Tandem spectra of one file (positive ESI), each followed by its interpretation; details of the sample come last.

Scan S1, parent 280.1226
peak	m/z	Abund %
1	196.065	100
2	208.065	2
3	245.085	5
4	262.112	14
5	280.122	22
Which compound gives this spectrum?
Likely formula C12H17N5OS ([M+H]+, ion C12H18N5OS+). (p = 0.97). RT 272 s.
Possible structures for C12H17N5OS [M+H]+ (probability): CSc1nc(NCC=C(C)CO)c2c(ncn2C)n1 19% | CSc1nc(NCC=C(C)CO)c2ncn(C)c2n1 (in silico) 6% | CSc1nc(N(C)CC=C(C)CO)c2[nH]cnc2n1 (in silico) 4% | not listed 71%
Peaks: m/z 280.122 C12H18N5OS+ precursor | m/z 262.112 C12H16N5S+ | m/z 245.085 C12H13N4S+ | m/z 196.065 C7H10N5S+

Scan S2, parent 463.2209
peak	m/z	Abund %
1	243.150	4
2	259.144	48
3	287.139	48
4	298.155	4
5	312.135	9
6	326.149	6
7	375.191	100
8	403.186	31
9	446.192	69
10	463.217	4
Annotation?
Ion formula C22H31N4O7+; adduct and structure open. (p = 0.93). RT 277 s.
Peaks: m/z 463.217 C22H31N4O7+ precursor | m/z 446.192 C22H28N3O7+ | m/z 403.186 C21H27N2O6+ | m/z 375.191 C20H27N2O5+ | m/z 326.149 C18H20N3O3+ | m/z 312.135 C17H18N3O3+ | m/z 298.155 C17H20N3O2+ | m/z 287.139 C16H19N2O3+ | m/z 259.144 C15H19N2O2+

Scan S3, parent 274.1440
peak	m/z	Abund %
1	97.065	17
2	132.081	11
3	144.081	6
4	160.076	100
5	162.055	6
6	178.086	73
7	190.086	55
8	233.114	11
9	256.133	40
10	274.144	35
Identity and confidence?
Likely formula C16H19NO3 ([M+H]+, ion C16H20NO3+). (p = 0.74). RT 280 s.
Peaks: m/z 274.144 C16H20NO3+ precursor | m/z 256.133 C16H18NO2+ | m/z 190.086 C11H12NO2+ | m/z 178.086 C10H12NO2+ | m/z 162.055 C9H8NO2+ | m/z 160.076 C10H10NO+ | m/z 144.081 C10H10N+ | m/z 132.081 C9H10N+ | m/z 97.065 C6H9O+

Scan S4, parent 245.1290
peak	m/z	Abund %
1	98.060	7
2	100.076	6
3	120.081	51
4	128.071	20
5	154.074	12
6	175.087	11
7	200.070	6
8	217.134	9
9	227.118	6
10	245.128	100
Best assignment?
Ion formula C14H17N2O2+; adduct and structure open. (p = 1.00). RT 288 s.
Peaks: m/z 245.128 C14H17N2O2+ precursor | m/z 227.118 C14H15N2O+ | m/z 217.134 C13H17N2O+ | m/z 200.070 C12H10NO2+ | m/z 175.087 C10H11N2O+ | m/z 154.074 C7H10N2O2+• | m/z 128.071 C6H10NO2+ | m/z 120.081 C8H10N+ | m/z 100.076 C5H10NO+ | m/z 98.060 C5H8NO+

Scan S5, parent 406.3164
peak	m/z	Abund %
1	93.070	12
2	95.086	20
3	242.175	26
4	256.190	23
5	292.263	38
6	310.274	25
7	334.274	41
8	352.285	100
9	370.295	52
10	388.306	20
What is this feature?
Likely formula C21H43NO6 ([M+H]+, ion C21H44NO6+). (p = 0.94). RT 292 s.
Peaks: m/z 388.306 C21H42NO5+ | m/z 370.295 C21H40NO4+ | m/z 352.285 C21H38NO3+ | m/z 334.274 C21H36NO2+ | m/z 310.274 C19H36NO2+ | m/z 292.263 C19H34NO+ | m/z 95.086 C7H11+ | m/z 93.070 C7H9+

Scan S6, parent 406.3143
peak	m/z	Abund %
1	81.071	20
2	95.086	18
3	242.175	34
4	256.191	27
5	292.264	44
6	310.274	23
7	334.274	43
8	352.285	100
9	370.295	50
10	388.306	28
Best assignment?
Likely formula C21H43NO6 ([M+H]+, ion C21H44NO6+). (p = 0.94). RT 296 s.
Peaks: m/z 388.306 C21H42NO5+ | m/z 370.295 C21H40NO4+ | m/z 352.285 C21H38NO3+ | m/z 334.274 C21H36NO2+ | m/z 310.274 C19H36NO2+ | m/z 292.264 C19H34NO+ | m/z 95.086 C7H11+ | m/z 81.071 C6H9+

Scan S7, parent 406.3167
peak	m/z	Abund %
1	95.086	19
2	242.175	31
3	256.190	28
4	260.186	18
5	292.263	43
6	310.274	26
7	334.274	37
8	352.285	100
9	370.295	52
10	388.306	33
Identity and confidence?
Ion formula C21H44NO6+; adduct and structure open. (p = 0.96). RT 297 s.
Peaks: m/z 388.306 C21H42NO5+ | m/z 370.295 C21H40NO4+ | m/z 352.285 C21H38NO3+ | m/z 334.274 C21H36NO2+ | m/z 310.274 C19H36NO2+ | m/z 292.263 C19H34NO+ | m/z 260.186 C13H26NO4+ | m/z 95.086 C7H11+

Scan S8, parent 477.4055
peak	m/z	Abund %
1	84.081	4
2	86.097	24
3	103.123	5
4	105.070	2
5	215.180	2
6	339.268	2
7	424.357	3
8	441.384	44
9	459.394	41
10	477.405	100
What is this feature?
Likely formula C29H52N2O3 ([M+H]+, ion C29H53N2O3+). (p = 0.90). RT 299 s.
Possible structures for C29H52N2O3 [M+H]+ (probability): CC(CCC(=O)NCCCCCN)C1CCC2C3CC(O)C4CC(O)CCC4(C)C3CCC12C (in silico) 10% | CC(CCC(=O)NCCCN(C)C)C1CCC2C3CCC4CC(O)CCC4(C)C3CC(O)C12C 5% | not listed 85%
Peaks: m/z 477.405 C29H53N2O3+ precursor | m/z 459.394 C29H51N2O2+ | m/z 441.384 C29H49N2O+ | m/z 424.357 C29H46NO+ | m/z 215.180 C16H23+ | m/z 105.070 C8H9+ | m/z 103.123 C5H15N2+ | m/z 86.097 C5H12N+ | m/z 84.081 C5H10N+

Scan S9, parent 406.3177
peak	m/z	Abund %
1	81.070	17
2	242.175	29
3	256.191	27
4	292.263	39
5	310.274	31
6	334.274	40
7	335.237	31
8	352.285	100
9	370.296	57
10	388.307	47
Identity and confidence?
Likely formula C21H43NO6 ([M+H]+, ion C21H44NO6+). (p = 0.94). RT 302 s.
Peaks: m/z 388.307 C21H42NO5+ | m/z 370.296 C21H40NO4+ | m/z 352.285 C21H38NO3+ | m/z 334.274 C21H36NO2+ | m/z 310.274 C19H36NO2+ | m/z 292.263 C19H34NO+ | m/z 81.070 C6H9+

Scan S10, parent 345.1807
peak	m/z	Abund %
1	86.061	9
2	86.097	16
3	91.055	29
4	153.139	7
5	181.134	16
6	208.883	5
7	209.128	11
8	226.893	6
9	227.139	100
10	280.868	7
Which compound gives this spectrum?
Ion formula C19H25N2O4+; adduct and structure open. (p = 0.93). RT 303 s.
Peaks: m/z 227.139 C11H19N2O3+ | m/z 209.128 C11H17N2O2+ | m/z 181.134 C10H17N2O+ | m/z 153.139 C9H17N2+ | m/z 91.055 C7H7+ | m/z 86.097 C5H12N+ | m/z 86.061 C4H8NO+

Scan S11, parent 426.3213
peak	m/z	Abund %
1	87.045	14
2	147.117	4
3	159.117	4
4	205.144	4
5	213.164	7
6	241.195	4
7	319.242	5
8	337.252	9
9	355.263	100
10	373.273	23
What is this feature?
[M+NH4]+, C24H40O5, CC(CCC(=O)O)C1CCC2C3C(O)CC4CC(O)CCC4(C)C3CC(O)C12C, cholic acid [level 2]. RT 314 s.
Peaks: m/z 373.273 C24H37O3+ | m/z 355.263 C24H35O2+ | m/z 337.252 C24H33O+ | m/z 213.164 C16H21+ | m/z 159.117 C12H15+ | m/z 147.117 C11H15+

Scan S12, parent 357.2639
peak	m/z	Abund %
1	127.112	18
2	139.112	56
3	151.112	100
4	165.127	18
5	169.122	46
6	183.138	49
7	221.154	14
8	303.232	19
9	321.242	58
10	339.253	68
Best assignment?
Ion formula C20H37O5+; adduct and structure open. (p = 0.98). RT 321 s.
Peaks: m/z 339.253 C20H35O4+ | m/z 321.242 C20H33O3+ | m/z 303.232 C20H31O2+ | m/z 183.138 C11H19O2+ | m/z 169.122 C10H17O2+ | m/z 165.127 C11H17O+ | m/z 151.112 C10H15O+ | m/z 139.112 C9H15O+ | m/z 127.112 C8H15O+

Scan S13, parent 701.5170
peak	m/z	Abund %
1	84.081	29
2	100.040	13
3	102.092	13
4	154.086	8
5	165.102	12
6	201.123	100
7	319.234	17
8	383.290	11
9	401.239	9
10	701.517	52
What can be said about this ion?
Likely formula C35H68N6O8 ([M+H]+, ion C35H69N6O8+). (p = 0.97). RT 322 s.
Possible structures for C35H68N6O8 [M+H]+ (probability): CC(C)CCCCCCCCC(=O)N(O)CCCCCNC(=O)CCC(=O)N(O)CCCCCNC(=O)CCC(=O)N(O)CCCCCN (in silico) 12% | CCCCCCCCCCCC(=O)N(O)CCCCCNC(=O)CCC(=O)N(O)CCCCCNC(=O)CCC(=O)N(O)CCCCCN (in silico) 7% | not listed 81%
Peaks: m/z 701.517 C35H69N6O8+ precursor | m/z 401.239 C18H33N4O6+ | m/z 319.234 C14H31N4O4+ | m/z 201.123 C9H17N2O3+ | m/z 165.102 C9H13N2O+ | m/z 154.086 C8H12NO2+ | m/z 102.092 C5H12NO+ | m/z 100.040 C4H6NO2+ | m/z 84.081 C5H10N+

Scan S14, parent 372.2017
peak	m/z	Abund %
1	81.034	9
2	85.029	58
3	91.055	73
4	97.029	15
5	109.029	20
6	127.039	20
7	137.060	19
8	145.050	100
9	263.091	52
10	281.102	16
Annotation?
Likely formula C18H26O7 ([M+NH4]+, ion C18H30NO7+). (p = 0.98). RT 323 s.
Peaks: m/z 145.050 C6H9O4+ | m/z 137.060 C8H9O2+ | m/z 127.039 C6H7O3+ | m/z 109.029 C6H5O2+ | m/z 97.029 C5H5O2+ | m/z 91.055 C7H7+ | m/z 85.029 C4H5O2+ | m/z 81.034 C5H5O+

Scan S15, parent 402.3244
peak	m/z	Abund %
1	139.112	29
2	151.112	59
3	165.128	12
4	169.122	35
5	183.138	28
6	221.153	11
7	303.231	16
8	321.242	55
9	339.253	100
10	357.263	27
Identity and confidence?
Ion formula C22H44NO5+; adduct and structure open. (p = 0.98). RT 323 s.
Peaks: m/z 357.263 C20H37O5+ | m/z 339.253 C20H35O4+ | m/z 321.242 C20H33O3+ | m/z 303.231 C20H31O2+ | m/z 221.153 C14H21O2+ | m/z 183.138 C11H19O2+ | m/z 169.122 C10H17O2+ | m/z 165.128 C11H17O+ | m/z 151.112 C10H15O+ | m/z 139.112 C9H15O+

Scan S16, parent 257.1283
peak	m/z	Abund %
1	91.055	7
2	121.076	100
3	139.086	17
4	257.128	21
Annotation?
Ion formula C15H17N2O2+; adduct and structure open. (p = 0.99). RT 323 s.
Peaks: m/z 257.128 C15H17N2O2+ precursor | m/z 139.086 C7H11N2O+ | m/z 121.076 C7H9N2+ | m/z 91.055 C7H7+

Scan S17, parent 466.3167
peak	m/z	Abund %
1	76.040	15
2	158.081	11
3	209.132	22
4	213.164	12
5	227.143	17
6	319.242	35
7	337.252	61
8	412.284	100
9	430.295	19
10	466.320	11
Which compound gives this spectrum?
Putatively glycocholic acid (C26H43NO6, [M+H]+): CC(CCC(=O)NCC(=O)O)C1CCC2C3C(O)CC4CC(O)CCC4(C)C3CC(O)C12C Isomers are not excluded. RT 324 s.
Peaks: m/z 466.320 C26H44NO6+ precursor | m/z 430.295 C26H40NO4+ | m/z 412.284 C26H38NO3+ | m/z 337.252 C24H33O+ | m/z 319.242 C24H31+ | m/z 227.143 C16H19O+ | m/z 213.164 C16H21+ | m/z 209.132 C16H17+ | m/z 158.081 C7H12NO3+ from *C(C)CCC(=O)NCC(=O)O | m/z 76.040 C2H6NO2+

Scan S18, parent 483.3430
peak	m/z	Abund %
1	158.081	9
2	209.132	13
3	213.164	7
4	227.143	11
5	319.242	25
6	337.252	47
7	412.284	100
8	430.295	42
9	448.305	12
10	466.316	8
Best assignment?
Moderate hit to glycocholic acid, CC(CCC(=O)NCC(=O)O)C1CCC2C3C(O)CC4CC(O)CCC4(C)C3CC(O)C12C; C26H43NO6 as [M+NH4]+. The formula is firmer than the structure. RT 326 s.
Peaks: m/z 430.295 C26H40NO4+ | m/z 412.284 C26H38NO3+ | m/z 337.252 C24H33O+ | m/z 319.242 C24H31+ | m/z 227.143 C16H19O+ | m/z 213.164 C16H21+ | m/z 209.132 C16H17+ | m/z 158.081 C7H12NO3+

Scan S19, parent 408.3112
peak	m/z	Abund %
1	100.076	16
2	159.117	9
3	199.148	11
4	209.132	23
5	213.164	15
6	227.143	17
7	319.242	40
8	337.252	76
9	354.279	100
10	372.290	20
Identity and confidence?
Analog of glycocholic acid (CC(CCC(=O)NCC(=O)O)C1CCC2C3C(O)CC4CC(O)CCC4(C)C3CC(O)C12C); mass difference -58.0055, -C2H2O2. Likely C24H41NO4, observed as [M+H]+. The link is tentative. RT 326 s.
Peaks: m/z 372.290 C24H38NO2+ | m/z 354.279 C24H36NO+ | m/z 337.252 C24H33O+ | m/z 319.242 C24H31+ | m/z 213.164 C16H21+ | m/z 209.132 C16H17+ | m/z 199.148 C15H19+ | m/z 159.117 C12H15+ | m/z 100.076 C5H10NO+

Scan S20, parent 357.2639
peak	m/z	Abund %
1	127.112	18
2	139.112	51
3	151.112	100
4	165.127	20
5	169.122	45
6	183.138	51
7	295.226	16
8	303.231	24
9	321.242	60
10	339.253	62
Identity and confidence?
Likely formula C20H36O5 ([M+H]+, ion C20H37O5+). (p = 0.89). RT 327 s.
Possible structures for C20H36O5 [M+H]+ (probability): Lagochilin, CC1CCC2C(C)(CO)C(O)CCC2(C)C12CCC(CO)(CCO)O2 9% | CC(C)(O)C1CCC(C)(C2CCC(C3(C)CCC(C(C)(C)O)O3)O2)O1 4% | not listed 87%
Peaks: m/z 339.253 C20H35O4+ | m/z 321.242 C20H33O3+ | m/z 303.231 C20H31O2+ | m/z 295.226 C18H31O3+ | m/z 183.138 C11H19O2+ | m/z 169.122 C10H17O2+ | m/z 165.127 C11H17O+ | m/z 151.112 C10H15O+ | m/z 139.112 C9H15O+ | m/z 127.112 C8H15O+

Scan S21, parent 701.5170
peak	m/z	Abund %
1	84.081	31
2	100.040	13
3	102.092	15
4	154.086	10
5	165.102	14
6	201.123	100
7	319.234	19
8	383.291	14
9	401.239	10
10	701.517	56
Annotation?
Likely formula C35H68N6O8 ([M+H]+, ion C35H69N6O8+). (p = 0.97). RT 328 s.
Possible structures for C35H68N6O8 [M+H]+ (probability): CC(C)CCCCCCCCC(=O)N(O)CCCCCNC(=O)CCC(=O)N(O)CCCCCNC(=O)CCC(=O)N(O)CCCCCN (in silico) 12% | CCCCCCCCCCCC(=O)N(O)CCCCCNC(=O)CCC(=O)N(O)CCCCCNC(=O)CCC(=O)N(O)CCCCCN (in silico) 7% | not listed 81%
Peaks: m/z 701.517 C35H69N6O8+ precursor | m/z 401.239 C18H33N4O6+ | m/z 319.234 C14H31N4O4+ | m/z 201.123 C9H17N2O3+ | m/z 165.102 C9H13N2O+ | m/z 154.086 C8H12NO2+ | m/z 102.092 C5H12NO+ | m/z 100.040 C4H6NO2+ | m/z 84.081 C5H10N+

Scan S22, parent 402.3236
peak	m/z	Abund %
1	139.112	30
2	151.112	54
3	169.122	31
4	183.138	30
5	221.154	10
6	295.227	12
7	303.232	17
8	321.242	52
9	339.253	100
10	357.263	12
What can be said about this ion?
Ion formula C22H44NO5+; adduct and structure open. (p = 0.98). RT 331 s.
Peaks: m/z 357.263 C20H37O5+ | m/z 339.253 C20H35O4+ | m/z 321.242 C20H33O3+ | m/z 303.232 C20H31O2+ | m/z 221.154 C14H21O2+ | m/z 183.138 C11H19O2+ | m/z 169.122 C10H17O2+ | m/z 151.112 C10H15O+ | m/z 139.112 C9H15O+

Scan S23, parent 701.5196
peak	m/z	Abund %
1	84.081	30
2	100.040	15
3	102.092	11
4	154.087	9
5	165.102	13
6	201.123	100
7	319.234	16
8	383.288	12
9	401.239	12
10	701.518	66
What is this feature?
Likely formula C35H68N6O8 ([M+H]+, ion C35H69N6O8+). Likely class: Fatty Acyls. (p = 0.97). RT 331 s.
Possible structures for C35H68N6O8 [M+H]+ (probability): CC(C)CCCCCCCCC(=O)N(O)CCCCCNC(=O)CCC(=O)N(O)CCCCCNC(=O)CCC(=O)N(O)CCCCCN (in silico) 12% | CCCCCCCCCCCC(=O)N(O)CCCCCNC(=O)CCC(=O)N(O)CCCCCNC(=O)CCC(=O)N(O)CCCCCN (in silico) 7% | not listed 81%
Peaks: m/z 701.518 C35H69N6O8+ precursor | m/z 401.239 C18H33N4O6+ | m/z 383.288 C16H39N4O6+ | m/z 319.234 C14H31N4O4+ | m/z 201.123 C9H17N2O3+ | m/z 165.102 C9H13N2O+ | m/z 154.087 C8H12NO2+ | m/z 102.092 C5H12NO+ | m/z 100.040 C4H6NO2+ | m/z 84.081 C5H10N+

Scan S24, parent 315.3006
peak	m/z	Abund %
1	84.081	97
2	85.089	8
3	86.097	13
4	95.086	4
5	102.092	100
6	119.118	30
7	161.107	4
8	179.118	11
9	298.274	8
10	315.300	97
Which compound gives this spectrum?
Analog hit: Lys-C13:0 | CCCCCCCCCCCCC(=O)NC(CCCCN)C(=O)O | [M+H]+ | delta -27.9949 | -CO. Formula C18H38N2O2, [M+H]+. The formula is firmer than the structure. RT 334 s.
Peaks: m/z 315.300 C18H39N2O2+ precursor | m/z 119.118 C5H15N2O+ | m/z 102.092 C5H12NO+ | m/z 95.086 C7H11+ | m/z 84.081 C5H10N+

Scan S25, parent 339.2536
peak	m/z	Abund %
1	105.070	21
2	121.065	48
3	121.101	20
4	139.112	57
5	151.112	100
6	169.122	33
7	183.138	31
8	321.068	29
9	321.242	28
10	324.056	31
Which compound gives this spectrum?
Ion formula C20H35O4+; adduct and structure open. (p = 1.00). RT 335 s.
Peaks: m/z 321.242 C20H33O3+ | m/z 183.138 C11H19O2+ | m/z 169.122 C10H17O2+ | m/z 151.112 C10H15O+ | m/z 139.112 C9H15O+ | m/z 121.101 C9H13+ | m/z 121.065 C8H9O+ | m/z 105.070 C8H9+

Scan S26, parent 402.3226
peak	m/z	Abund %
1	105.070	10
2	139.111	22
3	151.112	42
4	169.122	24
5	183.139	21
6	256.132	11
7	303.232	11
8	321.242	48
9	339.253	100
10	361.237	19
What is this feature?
Ion formula C22H44NO5+; adduct and structure open. (p = 0.98). RT 336 s.
Peaks: m/z 339.253 C20H35O4+ | m/z 321.242 C20H33O3+ | m/z 303.232 C20H31O2+ | m/z 183.139 C11H19O2+ | m/z 169.122 C10H17O2+ | m/z 151.112 C10H15O+ | m/z 139.111 C9H15O+ | m/z 105.070 C8H9+

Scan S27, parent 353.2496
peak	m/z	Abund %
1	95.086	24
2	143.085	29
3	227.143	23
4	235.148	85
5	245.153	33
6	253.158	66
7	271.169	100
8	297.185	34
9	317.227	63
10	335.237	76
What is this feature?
Ion formula C24H33O2+; adduct and structure open. (p = 0.99). RT 343 s.
Peaks: m/z 335.237 C24H31O+ | m/z 317.227 C24H29+ | m/z 297.185 C20H25O2+ | m/z 271.169 C18H23O2+ | m/z 253.158 C18H21O+ | m/z 245.153 C16H21O2+ | m/z 235.148 C18H19+ | m/z 227.143 C16H19O+ | m/z 143.085 C11H11+ | m/z 95.086 C7H11+

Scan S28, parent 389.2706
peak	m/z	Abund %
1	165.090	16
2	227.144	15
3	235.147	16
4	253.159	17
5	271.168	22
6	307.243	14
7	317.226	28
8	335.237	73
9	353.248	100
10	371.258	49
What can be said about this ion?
Ion formula C24H37O4+; adduct and structure open. Likely class: Steroids and steroid derivatives. (p = 1.00). RT 343 s.
Peaks: m/z 371.258 C24H35O3+ | m/z 353.248 C24H33O2+ | m/z 335.237 C24H31O+ | m/z 317.226 C24H29+ | m/z 307.243 C23H31+ | m/z 271.168 C18H23O2+ | m/z 227.144 C16H19O+ | m/z 165.090 C10H13O2+

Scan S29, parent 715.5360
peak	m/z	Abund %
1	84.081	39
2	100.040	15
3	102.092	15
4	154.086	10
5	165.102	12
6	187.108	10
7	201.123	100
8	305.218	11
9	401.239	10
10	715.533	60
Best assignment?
Likely formula C36H70N6O8 ([M+H]+, ion C36H71N6O8+). (p = 0.96). RT 348 s.
Possible structures for C36H70N6O8 [M+H]+ (probability): CC(C)CCCCCCCCCC(=O)N(O)CCCCCNC(=O)CCC(=O)N(O)CCCCCNC(=O)CCC(=O)N(O)CCCCCN 24% | CCCCCCCCCCCCC(=O)N(O)CCCCCNC(=O)CCC(=O)N(O)CCCCCNC(=O)CCC(=O)N(O)CCCCCN 14% | not listed 62%
Peaks: m/z 715.533 C36H71N6O8+ precursor | m/z 401.239 C18H33N4O6+ | m/z 305.218 C13H29N4O4+ | m/z 201.123 C9H17N2O3+ | m/z 187.108 C8H15N2O3+ | m/z 165.102 C9H13N2O+ | m/z 154.086 C8H12NO2+ | m/z 102.092 C5H12NO+ | m/z 100.040 C4H6NO2+ | m/z 84.081 C5H10N+

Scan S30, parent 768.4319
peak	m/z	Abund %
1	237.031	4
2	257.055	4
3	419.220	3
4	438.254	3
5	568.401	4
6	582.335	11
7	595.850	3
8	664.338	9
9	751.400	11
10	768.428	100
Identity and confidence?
Unassigned. RT 348 s.

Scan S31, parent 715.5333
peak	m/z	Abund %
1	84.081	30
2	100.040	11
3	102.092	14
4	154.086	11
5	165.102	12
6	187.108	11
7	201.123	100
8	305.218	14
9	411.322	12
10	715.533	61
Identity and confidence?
Likely formula C36H70N6O8 ([M+H]+, ion C36H71N6O8+). Likely class: Fatty Acyls. (p = 0.96). RT 349 s.
Possible structures for C36H70N6O8 [M+H]+ (probability): CC(C)CCCCCCCCCC(=O)N(O)CCCCCNC(=O)CCC(=O)N(O)CCCCCNC(=O)CCC(=O)N(O)CCCCCN 24% | CCCCCCCCCCCCC(=O)N(O)CCCCCNC(=O)CCC(=O)N(O)CCCCCNC(=O)CCC(=O)N(O)CCCCCN 14% | not listed 62%
Peaks: m/z 715.533 C36H71N6O8+ precursor | m/z 411.322 C23H43N2O4+ | m/z 305.218 C13H29N4O4+ | m/z 201.123 C9H17N2O3+ | m/z 187.108 C8H15N2O3+ | m/z 165.102 C9H13N2O+ | m/z 154.086 C8H12NO2+ | m/z 102.092 C5H12NO+ | m/z 100.040 C4H6NO2+ | m/z 84.081 C5H10N+

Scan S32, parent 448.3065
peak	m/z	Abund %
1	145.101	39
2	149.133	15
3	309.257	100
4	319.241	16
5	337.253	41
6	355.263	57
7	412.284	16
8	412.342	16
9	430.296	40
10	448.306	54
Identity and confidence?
Ion formula C26H42NO5+; adduct and structure open. (p = 1.00). RT 349 s.
Peaks: m/z 448.306 C26H42NO5+ precursor | m/z 430.296 C26H40NO4+ | m/z 412.284 C26H38NO3+ | m/z 355.263 C24H35O2+ | m/z 337.253 C24H33O+ | m/z 319.241 C24H31+ | m/z 309.257 C23H33+ | m/z 149.133 C11H17+ | m/z 145.101 C11H13+

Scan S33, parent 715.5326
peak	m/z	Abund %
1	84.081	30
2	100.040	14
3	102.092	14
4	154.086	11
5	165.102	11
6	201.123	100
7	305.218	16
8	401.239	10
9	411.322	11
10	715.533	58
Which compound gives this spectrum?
Likely formula C36H70N6O8 ([M+H]+, ion C36H71N6O8+). Likely class: Fatty Acyls. (p = 0.95). RT 355 s.
Possible structures for C36H70N6O8 [M+H]+ (probability): CC(C)CCCCCCCCCC(=O)N(O)CCCCCNC(=O)CCC(=O)N(O)CCCCCNC(=O)CCC(=O)N(O)CCCCCN 24% | CCCCCCCCCCCCC(=O)N(O)CCCCCNC(=O)CCC(=O)N(O)CCCCCNC(=O)CCC(=O)N(O)CCCCCN 14% | not listed 62%
Peaks: m/z 715.533 C36H71N6O8+ precursor | m/z 411.322 C23H43N2O4+ | m/z 401.239 C18H33N4O6+ | m/z 305.218 C13H29N4O4+ | m/z 201.123 C9H17N2O3+ | m/z 165.102 C9H13N2O+ | m/z 154.086 C8H12NO2+ | m/z 102.092 C5H12NO+ | m/z 100.040 C4H6NO2+ | m/z 84.081 C5H10N+

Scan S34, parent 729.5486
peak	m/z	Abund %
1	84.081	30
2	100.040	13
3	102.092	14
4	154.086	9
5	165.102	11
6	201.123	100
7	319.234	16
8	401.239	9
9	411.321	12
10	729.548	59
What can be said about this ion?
Likely formula C37H72N6O8 ([M+H]+, ion C37H73N6O8+). Likely class: Fatty Acyls. (p = 0.97). RT 357 s.
Possible structures for C37H72N6O8 [M+H]+ (probability): CC(C)CCCCCCCCCCC(=O)N(O)CCCCCNC(=O)CCC(=O)N(O)CCCCCNC(=O)CCC(=O)N(O)CCCCCN 7% | CCCCCCCCCCCCCC(=O)N(O)CCCCCNC(=O)CCC(=O)N(O)CCCCCNC(=O)CCC(=O)N(O)CCCCCN 3% | not listed 90%
Peaks: m/z 729.548 C37H73N6O8+ precursor | m/z 411.321 C23H43N2O4+ | m/z 401.239 C18H33N4O6+ | m/z 319.234 C14H31N4O4+ | m/z 201.123 C9H17N2O3+ | m/z 165.102 C9H13N2O+ | m/z 154.086 C8H12NO2+ | m/z 102.092 C5H12NO+ | m/z 100.040 C4H6NO2+ | m/z 84.081 C5H10N+

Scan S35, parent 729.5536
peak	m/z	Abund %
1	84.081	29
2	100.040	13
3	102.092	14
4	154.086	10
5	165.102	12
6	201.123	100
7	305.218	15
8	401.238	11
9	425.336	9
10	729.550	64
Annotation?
Likely formula C37H72N6O8 ([M+H]+, ion C37H73N6O8+). (p = 0.95). RT 362 s.
Possible structures for C37H72N6O8 [M+H]+ (probability): CC(C)CCCCCCCCCCC(=O)N(O)CCCCCNC(=O)CCC(=O)N(O)CCCCCNC(=O)CCC(=O)N(O)CCCCCN 7% | CCCCCCCCCCCCCC(=O)N(O)CCCCCNC(=O)CCC(=O)N(O)CCCCCNC(=O)CCC(=O)N(O)CCCCCN 3% | not listed 90%
Peaks: m/z 729.550 C37H73N6O8+ precursor | m/z 401.238 C18H33N4O6+ | m/z 305.218 C13H29N4O4+ | m/z 201.123 C9H17N2O3+ | m/z 165.102 C9H13N2O+ | m/z 154.086 C8H12NO2+ | m/z 102.092 C5H12NO+ | m/z 100.040 C4H6NO2+ | m/z 84.081 C5H10N+

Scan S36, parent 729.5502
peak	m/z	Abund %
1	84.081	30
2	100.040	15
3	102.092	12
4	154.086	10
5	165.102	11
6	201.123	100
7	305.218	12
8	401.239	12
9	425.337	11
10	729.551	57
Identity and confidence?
Likely formula C37H72N6O8 ([M+H]+, ion C37H73N6O8+). Likely class: Fatty Acyls. (p = 0.95). RT 363 s.
Possible structures for C37H72N6O8 [M+H]+ (probability): CC(C)CCCCCCCCCCC(=O)N(O)CCCCCNC(=O)CCC(=O)N(O)CCCCCNC(=O)CCC(=O)N(O)CCCCCN 7% | CCCCCCCCCCCCCC(=O)N(O)CCCCCNC(=O)CCC(=O)N(O)CCCCCNC(=O)CCC(=O)N(O)CCCCCN 3% | not listed 90%
Peaks: m/z 729.551 C37H73N6O8+ precursor | m/z 425.337 C24H45N2O4+ | m/z 401.239 C18H33N4O6+ | m/z 305.218 C13H29N4O4+ | m/z 201.123 C9H17N2O3+ | m/z 165.102 C9H13N2O+ | m/z 154.086 C8H12NO2+ | m/z 102.092 C5H12NO+ | m/z 100.040 C4H6NO2+ | m/z 84.081 C5H10N+

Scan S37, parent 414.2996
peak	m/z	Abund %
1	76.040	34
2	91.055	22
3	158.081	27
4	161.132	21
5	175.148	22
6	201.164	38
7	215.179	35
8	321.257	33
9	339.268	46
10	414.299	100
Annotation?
Ion formula C26H40NO3+; adduct and structure open. Likely class: Steroids and steroid derivatives. (p = 0.97). RT 363 s.
Peaks: m/z 414.299 C26H40NO3+ precursor | m/z 339.268 C24H35O+ | m/z 321.257 C24H33+ | m/z 215.179 C16H23+ | m/z 201.164 C15H21+ | m/z 175.148 C13H19+ | m/z 161.132 C12H17+ | m/z 158.081 C7H12NO3+ | m/z 91.055 C7H7+ | m/z 76.040 C2H6NO2+

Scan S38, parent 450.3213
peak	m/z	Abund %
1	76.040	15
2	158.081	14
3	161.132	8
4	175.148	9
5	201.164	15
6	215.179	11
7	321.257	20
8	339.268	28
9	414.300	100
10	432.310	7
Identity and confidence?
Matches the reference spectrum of Glycoursodeoxycholic acid. Formula C26H43NO5, ion [M+H]+, structure CC(CCC(=O)NCC(=O)O)C1CCC2C3C(O)CC4CC(O)CCC4(C)C3CCC12C. Ambiguous: glycodeoxycholic acid (CC(CCC(=O)NCC(=O)O)C1CCC2C3CCC4CC(O)CCC4(C)C3CC(O)C12C) fits too. RT 364 s.
Peaks: m/z 432.310 C26H42NO4+ | m/z 414.300 C26H40NO3+ | m/z 339.268 C24H35O+ | m/z 321.257 C24H33+ | m/z 215.179 C16H23+ | m/z 201.164 C15H21+ | m/z 175.148 C13H19+ | m/z 161.132 C12H17+ | m/z 158.081 C7H12NO3+ | m/z 76.040 C2H6NO2+

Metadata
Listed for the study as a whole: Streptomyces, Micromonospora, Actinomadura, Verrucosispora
Mass spectrometer: Q Exactive
Preparation in this study: Strains grown 7 days in medium A1 at 30 C, broth extracted with EtOAc, dissolved in MeOH at 2 mg/mL; Vanquish UHPLC, Kinetex C18 column, Q Exactive positive mode DDA.
Method: Q Exactive, C18, positive mode
Strain: PTE-030
Material: bacterial culture crude extract
Medium: medium A1
Extract: ethyl acetate
Time: 7 days
Title: Bacterial extracts from Spur Estremadura
Tags: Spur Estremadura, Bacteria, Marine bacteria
